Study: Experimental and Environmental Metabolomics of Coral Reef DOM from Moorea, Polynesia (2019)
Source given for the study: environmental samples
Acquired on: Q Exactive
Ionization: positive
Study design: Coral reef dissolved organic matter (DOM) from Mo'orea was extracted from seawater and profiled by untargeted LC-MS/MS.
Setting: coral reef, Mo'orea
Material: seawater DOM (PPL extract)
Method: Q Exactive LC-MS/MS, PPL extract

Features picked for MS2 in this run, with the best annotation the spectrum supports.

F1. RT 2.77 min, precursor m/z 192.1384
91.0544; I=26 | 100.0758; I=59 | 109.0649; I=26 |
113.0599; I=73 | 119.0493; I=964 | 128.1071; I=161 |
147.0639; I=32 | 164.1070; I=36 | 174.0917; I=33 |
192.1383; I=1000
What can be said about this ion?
C12H17NO, seen as [M+H]+; assigned to DEET, CCN(CC)C(=O)c1cccc(C)c1. Class: Benzene and substituted derivatives. (p = 0.91).
Peaks:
192.1383 C12H18NO+ precursor
128.1071 C7H14NO+ (loss of C5H4)
119.0493 C8H7O+ (loss of C4H11N)
100.0758 C5H10NO+ (loss of C7H8)
Possible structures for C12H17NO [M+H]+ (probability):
91% DEET, CCN(CC)C(=O)c1cccc(C)c1
9% none of these

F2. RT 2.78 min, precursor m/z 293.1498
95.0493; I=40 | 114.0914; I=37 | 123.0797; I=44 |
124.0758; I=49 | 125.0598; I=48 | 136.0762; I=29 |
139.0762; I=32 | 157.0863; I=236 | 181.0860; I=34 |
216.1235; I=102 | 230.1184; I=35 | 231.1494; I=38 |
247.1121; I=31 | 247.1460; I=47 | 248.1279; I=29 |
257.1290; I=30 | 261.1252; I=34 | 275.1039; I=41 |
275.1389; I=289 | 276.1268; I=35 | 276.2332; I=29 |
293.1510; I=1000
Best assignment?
The ion is C15H21N2O4+. (p = 0.99).
Peaks:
293.1510 C15H21N2O4+ precursor
275.1389 C15H19N2O3+ (loss of H2O)
257.1290 C15H17N2O2+ (loss of 2 H2O)
248.1279 C14H18NO3+ (loss of CH3NO)
231.1494 C14H19N2O+ (loss of CH2O3)
230.1184 C14H16NO2+ (loss of CH5NO2)
216.1235 C10H18NO4+ (loss of C5H3N)
181.0860 C10H13O3+ (loss of C5H8N2O)
157.0863 C8H13O3+ (loss of C7H8N2O)
139.0762 C8H11O2+ (loss of C7H10N2O2)
136.0762 C8H10NO+ (loss of C7H11NO3)
125.0598 C7H9O2+ (loss of C8H12N2O2)
124.0758 C7H10NO+ (loss of C8H11NO3)
123.0797 C8H11O+ (loss of C7H10N2O3)
114.0914 C6H12NO+ (loss of C9H9NO3)
95.0493 C6H7O+ (loss of C9H14N2O3)

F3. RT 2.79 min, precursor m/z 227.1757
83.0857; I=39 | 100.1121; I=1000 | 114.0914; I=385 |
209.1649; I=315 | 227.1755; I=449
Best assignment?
The ion is C12H23N2O2+. (p = 0.99).
Peaks:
227.1755 C12H23N2O2+ precursor
209.1649 C12H21N2O+ (loss of H2O)
114.0914 C6H12NO+ (loss of C6H11NO)
100.1121 C6H14N+ (loss of C6H9NO2)

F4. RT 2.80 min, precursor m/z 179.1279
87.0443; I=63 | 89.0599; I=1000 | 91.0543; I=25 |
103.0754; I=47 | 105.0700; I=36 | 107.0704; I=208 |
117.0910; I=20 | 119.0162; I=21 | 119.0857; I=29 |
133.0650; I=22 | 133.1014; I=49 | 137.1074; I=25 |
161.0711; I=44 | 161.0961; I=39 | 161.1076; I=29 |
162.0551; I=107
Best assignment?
C8H19O4+; most likely C8H18O4 as [M+H]+. No structure assigned. (p = 0.99).
Peaks:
107.0704 C4H11O3+ (loss of C4H8O)
103.0754 C5H11O2+ (loss of C3H8O2)
89.0599 C4H9O2+ (loss of C4H10O2)
87.0443 C4H7O2+ (loss of C4H12O2)

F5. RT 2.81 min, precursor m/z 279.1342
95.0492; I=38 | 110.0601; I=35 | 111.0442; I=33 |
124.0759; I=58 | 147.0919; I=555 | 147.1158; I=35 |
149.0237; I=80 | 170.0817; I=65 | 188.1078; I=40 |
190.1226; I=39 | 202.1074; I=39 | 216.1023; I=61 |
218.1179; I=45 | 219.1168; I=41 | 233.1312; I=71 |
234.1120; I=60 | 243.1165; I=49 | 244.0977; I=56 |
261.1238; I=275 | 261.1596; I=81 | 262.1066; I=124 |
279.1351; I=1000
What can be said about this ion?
C14H19N2O4+; most likely C14H18N2O4 as [M+H]+. No structure assigned. (p = 0.76).
Peaks:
279.1351 C14H19N2O4+ precursor
261.1238 C14H17N2O3+ (loss of H2O)
244.0977 C14H14NO3+ (loss of H2O + NH3)
234.1120 C13H16NO3+ (loss of CH3NO)
218.1179 C13H16NO2+ (loss of CH3NO2)
216.1023 C13H14NO2+ (loss of CH5NO2)
202.1074 C9H16NO4+ (loss of C5H3N)
190.1226 C12H16NO+ (loss of C2H3NO3)
188.1078 C12H14NO+ (loss of C2H5NO3)
170.0817 C8H12NO3+ (loss of C6H7NO)
149.0237 C8H5O3+ (loss of C6H14N2O)
147.0919 C9H11N2+ (loss of C5H8O4)
124.0759 C7H10NO+ (loss of C7H9NO3)
111.0442 C6H7O2+ (loss of C8H12N2O2)
110.0601 C6H8NO+ (loss of C8H11NO3)
95.0492 C6H7O+ (loss of C8H12N2O3)

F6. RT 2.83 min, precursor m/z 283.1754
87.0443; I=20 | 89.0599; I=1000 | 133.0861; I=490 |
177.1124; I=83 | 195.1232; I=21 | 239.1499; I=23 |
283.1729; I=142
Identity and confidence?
Level 2: Hexaethylene glycol | C12H26O7 | [M+H]+ | OCCOCCOCCOCCOCCOCCO Stereochemistry is not determined. Compound class: Organic oxygen compounds / Organooxygen compounds.
Peaks:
283.1729 C12H27O7+ precursor
239.1499 C10H23O6+ (loss of C2H4O)
195.1232 C8H19O5+ (loss of C4H8O2)
177.1124 C8H17O4+ (loss of C4H10O3)
133.0861 C6H13O3+ (loss of C6H14O4)
89.0599 C4H9O2+ (loss of C8H18O5)
87.0443 C4H7O2+ (loss of C8H20O5)

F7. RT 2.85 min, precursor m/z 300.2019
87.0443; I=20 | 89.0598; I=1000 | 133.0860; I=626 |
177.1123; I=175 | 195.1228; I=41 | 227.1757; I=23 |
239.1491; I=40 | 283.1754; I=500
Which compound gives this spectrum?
C12H26O7, seen as [M+NH4]+; assigned to Hexaethylene glycol, OCCOCCOCCOCCOCCOCCO. Class: Organooxygen compounds. (p = 0.95).
Peaks:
283.1754 C12H27O7+ (loss of NH3)
239.1491 C10H23O6+ (loss of C2H7NO)
195.1228 C8H19O5+ (loss of C4H11NO2)
133.0860 C6H13O3+ (loss of C6H17NO4)
89.0598 C4H9O2+
Possible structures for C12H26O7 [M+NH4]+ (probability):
95% Hexaethylene glycol, OCCOCCOCCOCCOCCOCCO
5% none of these

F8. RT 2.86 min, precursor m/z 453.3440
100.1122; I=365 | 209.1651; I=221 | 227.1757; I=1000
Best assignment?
The ion is C24H45N4O4+. (p = 0.91).
Peaks:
227.1757 C12H23N2O2+
209.1651 C12H21N2O+
100.1122 C6H14N+

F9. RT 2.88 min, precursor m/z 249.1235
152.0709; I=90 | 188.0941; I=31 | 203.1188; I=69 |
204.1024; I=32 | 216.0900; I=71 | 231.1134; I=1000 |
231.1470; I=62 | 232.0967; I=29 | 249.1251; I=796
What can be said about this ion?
C13H17N2O3+; most likely C13H16N2O3 as [M+H]+. No structure assigned. (p = 0.73).
Peaks:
249.1251 C13H17N2O3+ precursor
231.1134 C13H15N2O2+ (loss of H2O)
203.1188 C12H15N2O+ (loss of CH2O2)
152.0709 C8H10NO2+ (loss of C5H7NO)
Possible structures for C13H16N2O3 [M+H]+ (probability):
7% CC1=C(N2CC2)C(=O)C(CCO)=C(N2CC2)C1=O
7% Cc1c(CO)c2c(n1C)C(=O)C=C(N(C)C)C2=O
86% none of these

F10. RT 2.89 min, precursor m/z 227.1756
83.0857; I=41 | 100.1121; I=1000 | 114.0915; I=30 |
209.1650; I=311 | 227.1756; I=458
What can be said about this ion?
The ion is C12H23N2O2+. (p = 1.00).
Peaks:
227.1756 C12H23N2O2+ precursor
209.1650 C12H21N2O+ (loss of H2O)
100.1121 C6H14N+ (loss of C6H9NO2)
83.0857 C6H11+ (loss of C6H12N2O2)

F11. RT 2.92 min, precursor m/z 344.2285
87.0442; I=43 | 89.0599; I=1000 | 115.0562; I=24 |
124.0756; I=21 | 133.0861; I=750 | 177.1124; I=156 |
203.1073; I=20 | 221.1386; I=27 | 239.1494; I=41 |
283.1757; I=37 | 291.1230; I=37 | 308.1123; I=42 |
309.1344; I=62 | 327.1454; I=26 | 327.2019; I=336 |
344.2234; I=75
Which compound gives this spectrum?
C14H30O8, seen as [M+NH4]+; assigned to heptaethylene glycol, OCCOCCOCCOCCOCCOCCOCCO. Class: Organooxygen compounds. (p = 0.94).
Peaks:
327.2019 C14H31O8+ (loss of NH3)
239.1494 C10H23O6+ (loss of C4H11NO2)
177.1124 C8H17O4+ (loss of C6H17NO4)
133.0861 C6H13O3+
89.0599 C4H9O2+
87.0442 C4H7O2+
Possible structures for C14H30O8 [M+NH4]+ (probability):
94% heptaethylene glycol, OCCOCCOCCOCCOCCOCCOCCO
6% none of these

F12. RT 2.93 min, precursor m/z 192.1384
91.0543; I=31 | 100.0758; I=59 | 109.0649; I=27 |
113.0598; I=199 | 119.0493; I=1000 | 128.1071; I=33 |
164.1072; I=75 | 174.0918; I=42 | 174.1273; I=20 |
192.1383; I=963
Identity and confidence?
The ion is C12H18NO+. Class: Benzene and substituted derivatives. (p = 1.00).
Peaks:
192.1383 C12H18NO+ precursor
164.1072 C10H14NO+ (loss of C2H4)
119.0493 C8H7O+ (loss of C4H11N)
100.0758 C5H10NO+ (loss of C7H8)

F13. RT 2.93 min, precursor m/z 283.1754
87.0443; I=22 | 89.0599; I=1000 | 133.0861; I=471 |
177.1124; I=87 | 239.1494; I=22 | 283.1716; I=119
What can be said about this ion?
Putatively Hexaethylene glycol (C12H26O7, [M+H]+): O(CCOCCOCCO)CCOCCOCCO. (Organic oxygen compounds > Organooxygen compounds).
Peaks:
239.1494 C10H23O6+ (loss of C2H4O)
177.1124 C8H17O4+ (loss of C4H10O3)
133.0861 C6H13O3+ (loss of C6H14O4)
89.0599 C4H9O2+ (loss of C8H18O5)
87.0443 C4H7O2+ (loss of C8H20O5)

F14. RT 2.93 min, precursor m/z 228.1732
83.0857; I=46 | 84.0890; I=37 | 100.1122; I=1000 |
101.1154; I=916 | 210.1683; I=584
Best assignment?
Unknown.

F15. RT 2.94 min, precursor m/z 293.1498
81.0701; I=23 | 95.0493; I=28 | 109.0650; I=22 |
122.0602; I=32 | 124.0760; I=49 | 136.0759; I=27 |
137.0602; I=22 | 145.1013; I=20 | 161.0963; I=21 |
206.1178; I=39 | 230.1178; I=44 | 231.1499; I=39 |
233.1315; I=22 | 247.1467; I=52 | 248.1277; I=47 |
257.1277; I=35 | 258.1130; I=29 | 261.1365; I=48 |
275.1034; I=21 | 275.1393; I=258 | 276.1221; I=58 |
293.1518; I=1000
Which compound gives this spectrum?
Not annotated.

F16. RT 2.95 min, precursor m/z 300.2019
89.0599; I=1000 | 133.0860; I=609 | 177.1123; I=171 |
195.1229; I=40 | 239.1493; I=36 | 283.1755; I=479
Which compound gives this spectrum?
C12H26O7, seen as [M+NH4]+; assigned to Hexaethylene glycol, OCCOCCOCCOCCOCCOCCO. Class: Organooxygen compounds. (p = 0.95).
Peaks:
283.1755 C12H27O7+ (loss of NH3)
195.1229 C8H19O5+ (loss of C4H11NO2)
133.0860 C6H13O3+ (loss of C6H17NO4)
89.0599 C4H9O2+
Possible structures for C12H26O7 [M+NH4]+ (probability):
95% Hexaethylene glycol, OCCOCCOCCOCCOCCOCCO
5% none of these

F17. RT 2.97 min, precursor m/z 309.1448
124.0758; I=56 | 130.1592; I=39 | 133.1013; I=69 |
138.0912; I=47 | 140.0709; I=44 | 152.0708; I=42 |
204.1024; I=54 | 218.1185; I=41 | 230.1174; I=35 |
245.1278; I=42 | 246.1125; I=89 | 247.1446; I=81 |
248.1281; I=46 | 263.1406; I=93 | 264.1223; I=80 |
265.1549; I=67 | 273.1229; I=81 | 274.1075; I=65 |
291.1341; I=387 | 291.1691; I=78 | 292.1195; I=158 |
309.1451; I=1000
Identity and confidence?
The ion is C15H21N2O5+. (p = 0.99).
Peaks:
309.1451 C15H21N2O5+ precursor
291.1341 C15H19N2O4+ (loss of H2O)
274.1075 C15H16NO4+ (loss of H2O + NH3)
273.1229 C15H17N2O3+ (loss of 2 H2O)
265.1549 C14H21N2O3+ (loss of CO2)
248.1281 C14H18NO3+ (loss of CH3NO2)
247.1446 C14H19N2O2+ (loss of CH2O3)
246.1125 C14H16NO3+ (loss of CH5NO2)
245.1278 C14H17N2O2+ (loss of CH2O2 + H2O)
230.1174 C14H16NO2+ (loss of CH5NO3)
218.1185 C13H16NO2+ (loss of C2H5NO3)
204.1024 C12H14NO2+ (loss of C3H7NO3)
152.0708 C8H10NO2+ (loss of C7H11NO3)
140.0709 C7H10NO2+ (loss of C8H11NO3)
138.0912 C8H12NO+ (loss of C7H9NO4)
133.1013 C10H13+ (loss of C5H8N2O5)
124.0758 C7H10NO+ (loss of C8H11NO4)

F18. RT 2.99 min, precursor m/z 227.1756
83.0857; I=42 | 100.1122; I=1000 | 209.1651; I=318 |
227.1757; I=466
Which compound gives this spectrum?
The ion is C12H23N2O2+. (p = 1.00).
Peaks:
227.1757 C12H23N2O2+ precursor
209.1651 C12H21N2O+ (loss of H2O)
100.1122 C6H14N+ (loss of C6H9NO2)
83.0857 C6H11+ (loss of C6H12N2O2)

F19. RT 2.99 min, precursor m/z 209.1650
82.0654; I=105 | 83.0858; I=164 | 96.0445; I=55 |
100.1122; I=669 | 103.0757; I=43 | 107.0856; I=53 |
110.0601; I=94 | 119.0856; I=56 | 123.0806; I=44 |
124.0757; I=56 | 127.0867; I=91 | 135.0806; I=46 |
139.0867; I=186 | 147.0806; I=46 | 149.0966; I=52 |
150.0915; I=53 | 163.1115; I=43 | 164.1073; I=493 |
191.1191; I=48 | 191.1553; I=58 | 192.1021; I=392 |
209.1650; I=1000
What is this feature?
The ion is C12H21N2O+. (p = 0.96).
Peaks:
209.1650 C12H21N2O+ precursor
191.1553 C12H19N2+ (loss of H2O)
164.1073 C10H14NO+ (loss of C2H7N)
163.1115 C11H15O+ (loss of CH6N2)
150.0915 C9H12NO+ (loss of C3H9N)
149.0966 C10H13O+ (loss of C2H8N2)
139.0867 C7H11N2O+ (loss of C5H10)
135.0806 C9H11O+ (loss of C3H10N2)
127.0867 C6H11N2O+ (loss of C6H10)
124.0757 C7H10NO+ (loss of C5H11N)
123.0806 C8H11O+ (loss of C4H10N2)
119.0856 C9H11+ (loss of C3H10N2O)
110.0601 C6H8NO+ (loss of C6H13N)
107.0856 C8H11+ (loss of C4H10N2O)
100.1122 C6H14N+ (loss of C6H7NO)
96.0445 C5H6NO+ (loss of C7H15N)
83.0858 C6H11+ (loss of C6H10N2O)
82.0654 C5H8N+ (loss of C7H13NO)

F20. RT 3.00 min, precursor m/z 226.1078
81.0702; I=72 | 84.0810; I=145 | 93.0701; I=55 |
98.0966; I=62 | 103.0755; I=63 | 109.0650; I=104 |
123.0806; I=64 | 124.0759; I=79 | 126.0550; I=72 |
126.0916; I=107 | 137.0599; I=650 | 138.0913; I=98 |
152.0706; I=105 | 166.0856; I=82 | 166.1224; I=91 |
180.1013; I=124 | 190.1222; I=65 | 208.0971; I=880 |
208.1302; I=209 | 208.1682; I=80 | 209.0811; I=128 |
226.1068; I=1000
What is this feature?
C11H16NO4+; most likely C11H15NO4 as [M+H]+. No structure assigned. (p = 0.87).
Peaks:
226.1068 C11H16NO4+ precursor
209.0811 C11H13O4+ (loss of NH3)
208.0971 C11H14NO3+ (loss of H2O)
180.1013 C10H14NO2+ (loss of CH2O2)
166.0856 C9H12NO2+ (loss of C2H4O2)
152.0706 C8H10NO2+ (loss of C3H6O2)
138.0913 C8H12NO+ (loss of C3H4O3)
137.0599 C8H9O2+ (loss of C3H7NO2)
126.0916 C7H12NO+ (loss of C4H4O3)
126.0550 C6H8NO2+ (loss of C5H8O2)
124.0759 C7H10NO+ (loss of C4H6O3)
123.0806 C8H11O+ (loss of C3H5NO3)
109.0650 C7H9O+ (loss of C4H7NO3)
103.0755 C5H11O2+ (loss of C6H5NO2)
98.0966 C6H12N+ (loss of C5H4O4)
93.0701 C7H9+ (loss of C4H7NO4)
84.0810 C5H10N+ (loss of C6H6O4)
81.0702 C6H9+ (loss of C5H7NO4)

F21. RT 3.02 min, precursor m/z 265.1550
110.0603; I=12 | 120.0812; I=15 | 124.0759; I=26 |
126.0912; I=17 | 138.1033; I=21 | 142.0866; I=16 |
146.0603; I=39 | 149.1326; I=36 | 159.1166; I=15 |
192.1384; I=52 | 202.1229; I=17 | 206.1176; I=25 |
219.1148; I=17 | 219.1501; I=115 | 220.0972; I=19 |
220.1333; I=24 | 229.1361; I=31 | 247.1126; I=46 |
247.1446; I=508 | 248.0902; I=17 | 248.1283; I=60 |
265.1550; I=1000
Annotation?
The ion is C14H21N2O3+. (p = 1.00).
Peaks:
265.1550 C14H21N2O3+ precursor
248.1283 C14H18NO3+ (loss of NH3)
247.1446 C14H19N2O2+ (loss of H2O)
220.1333 C13H18NO2+ (loss of CH3NO)
219.1501 C13H19N2O+ (loss of CH2O2)
206.1176 C12H16NO2+ (loss of C2H5NO)
192.1384 C12H18NO+ (loss of C2H3NO2)
149.1326 C11H17+ (loss of C3H4N2O3)
146.0603 C9H8NO+ (loss of C5H13NO2)
124.0759 C7H10NO+ (loss of C7H11NO2)

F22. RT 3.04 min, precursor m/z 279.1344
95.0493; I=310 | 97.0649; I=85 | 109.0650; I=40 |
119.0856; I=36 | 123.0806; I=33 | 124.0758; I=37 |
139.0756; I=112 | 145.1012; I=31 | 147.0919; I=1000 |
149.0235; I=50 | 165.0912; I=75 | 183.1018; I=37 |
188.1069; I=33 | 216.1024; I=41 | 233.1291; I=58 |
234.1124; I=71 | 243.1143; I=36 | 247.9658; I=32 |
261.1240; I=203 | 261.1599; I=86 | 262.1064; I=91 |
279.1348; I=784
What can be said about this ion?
The ion is C14H19N2O4+. (p = 0.93).
Peaks:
279.1348 C14H19N2O4+ precursor
261.1240 C14H17N2O3+ (loss of H2O)
234.1124 C13H16NO3+ (loss of CH3NO)
233.1291 C13H17N2O2+ (loss of CH2O2)
216.1024 C13H14NO2+ (loss of CH5NO2)
165.0912 C10H13O2+ (loss of C4H6N2O2)
149.0235 C8H5O3+ (loss of C6H14N2O)
147.0919 C9H11N2+ (loss of C5H8O4)
139.0756 C8H11O2+ (loss of C6H8N2O2)
109.0650 C7H9O+ (loss of C7H10N2O3)
97.0649 C6H9O+ (loss of C8H10N2O3)
95.0493 C6H7O+ (loss of C8H12N2O3)

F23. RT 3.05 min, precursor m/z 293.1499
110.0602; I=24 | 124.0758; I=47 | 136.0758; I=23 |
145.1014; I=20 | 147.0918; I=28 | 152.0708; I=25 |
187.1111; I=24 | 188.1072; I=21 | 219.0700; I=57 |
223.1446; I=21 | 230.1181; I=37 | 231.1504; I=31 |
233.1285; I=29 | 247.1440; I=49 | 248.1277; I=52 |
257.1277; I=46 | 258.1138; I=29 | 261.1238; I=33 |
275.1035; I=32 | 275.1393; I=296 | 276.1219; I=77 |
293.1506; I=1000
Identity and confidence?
The ion is C15H21N2O4+. (p = 1.00).
Peaks:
293.1506 C15H21N2O4+ precursor
275.1393 C15H19N2O3+ (loss of H2O)
261.1238 C14H17N2O3+ (loss of CH4O)
258.1138 C15H16NO3+ (loss of H2O + NH3)
248.1277 C14H18NO3+ (loss of CH3NO)
247.1440 C14H19N2O2+ (loss of CH2O2)
233.1285 C13H17N2O2+ (loss of C2H4O2)
231.1504 C14H19N2O+ (loss of CH2O3)
230.1181 C14H16NO2+ (loss of CH5NO2)
223.1446 C12H19N2O2+ (loss of C3H2O2)
188.1072 C12H14NO+ (loss of C3H7NO3)
187.1111 C13H15O+ (loss of C2H6N2O3)
152.0708 C8H10NO2+ (loss of C7H11NO2)
147.0918 C9H11N2+ (loss of C6H10O4)
145.1014 C11H13+ (loss of C4H8N2O4)
136.0758 C8H10NO+ (loss of C7H11NO3)
124.0758 C7H10NO+ (loss of C8H11NO3)
110.0602 C6H8NO+ (loss of C9H13NO3)
Possible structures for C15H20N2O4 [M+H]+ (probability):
8% Bripiodionen, CC(C)C1OC(=C2C(=O)C(CC(N)=O)N=C2O)C=CC1C
4% Epiderstatin, CC1CC(C)C(O)=NC1=CC(=O)CC1CC(=O)N=C(O)C1
88% none of these

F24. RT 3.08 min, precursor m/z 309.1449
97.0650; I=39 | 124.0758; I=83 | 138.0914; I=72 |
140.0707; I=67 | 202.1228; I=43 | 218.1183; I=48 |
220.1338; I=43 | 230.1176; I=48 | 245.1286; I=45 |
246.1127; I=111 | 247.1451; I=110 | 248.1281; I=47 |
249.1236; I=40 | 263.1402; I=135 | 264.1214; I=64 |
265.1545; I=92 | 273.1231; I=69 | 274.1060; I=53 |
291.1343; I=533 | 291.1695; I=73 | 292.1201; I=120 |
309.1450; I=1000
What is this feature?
The ion is C15H21N2O5+. (p = 0.99).
Peaks:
309.1450 C15H21N2O5+ precursor
291.1343 C15H19N2O4+ (loss of H2O)
273.1231 C15H17N2O3+ (loss of 2 H2O)
265.1545 C14H21N2O3+ (loss of CO2)
263.1402 C14H19N2O3+ (loss of CH2O2)
249.1236 C13H17N2O3+ (loss of C2H4O2)
248.1281 C14H18NO3+ (loss of CH3NO2)
247.1451 C14H19N2O2+ (loss of CH2O3)
246.1127 C14H16NO3+ (loss of CH5NO2)
245.1286 C14H17N2O2+ (loss of CH2O2 + H2O)
230.1176 C14H16NO2+ (loss of CH5NO3)
220.1338 C13H18NO2+ (loss of C2H3NO3)
218.1183 C13H16NO2+ (loss of C2H5NO3)
202.1228 C13H16NO+ (loss of C2H5NO4)
140.0707 C7H10NO2+ (loss of C8H11NO3)
138.0914 C8H12NO+ (loss of C7H9NO4)
124.0758 C7H10NO+ (loss of C8H11NO4)
97.0650 C6H9O+

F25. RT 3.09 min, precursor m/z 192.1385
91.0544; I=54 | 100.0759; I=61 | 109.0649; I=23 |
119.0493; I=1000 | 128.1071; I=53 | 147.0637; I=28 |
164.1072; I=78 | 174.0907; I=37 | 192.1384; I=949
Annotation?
The ion is C12H18NO+. Class: Benzene and substituted derivatives. (p = 1.00).
Peaks:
192.1384 C12H18NO+ precursor
164.1072 C10H14NO+ (loss of C2H4)
128.1071 C7H14NO+ (loss of C5H4)
119.0493 C8H7O+ (loss of C4H11N)
100.0759 C5H10NO+ (loss of C7H8)
91.0544 C7H7+ (loss of C5H11NO)
